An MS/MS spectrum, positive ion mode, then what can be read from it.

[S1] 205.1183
pk 75.045 42 = C3H7O2+,
pk 83.061 14 = C4H7N2+,
pk 84.045 14 = C4H6NO+,
pk 96.045 20 = C5H6NO+,
pk 97.029 7 = C5H5O2+,
pk 110.060 11 = C6H8NO+ loss of C2H9NO3,
pk 111.044 8 = C6H7O2+ loss of C2H10N2O2,
pk 111.056 7 = C5H7N2O+ loss of C3H10O3,
pk 113.071 20 = C5H9N2O+ loss of C3H8O3,
pk 114.055 7 = C5H8NO2+ loss of C3H9NO2,
pk 125.071 41 = C6H9N2O+ loss of C2H8O3,
pk 126.056 9 = C6H8NO2+ loss of C2H9NO2,
pk 127.059 14,
pk 128.071 9 = C6H10NO2+ loss of C2H7NO2,
pk 139.059 31,
pk 145.069 10,
pk 160.112 13,
pk 169.097 9 = C8H13N2O2+ loss of 2 H2O,
pk 170.082 7 = C8H12NO3+ loss of H2O + NH3,
pk 174.092 7,
pk 187.108 100 = C8H15N2O3+ loss of H2O,
pk 188.107 9
ID: Composition C8H17N2O4+; not identified further. Elutes at 0.6 min.

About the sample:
Source given for the study: environmental samples
Instrument: Q Exactive
Preparation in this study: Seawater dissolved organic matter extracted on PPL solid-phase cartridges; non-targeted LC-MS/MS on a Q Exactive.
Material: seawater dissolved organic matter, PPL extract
Extract: PPL solid-phase extraction
Setting: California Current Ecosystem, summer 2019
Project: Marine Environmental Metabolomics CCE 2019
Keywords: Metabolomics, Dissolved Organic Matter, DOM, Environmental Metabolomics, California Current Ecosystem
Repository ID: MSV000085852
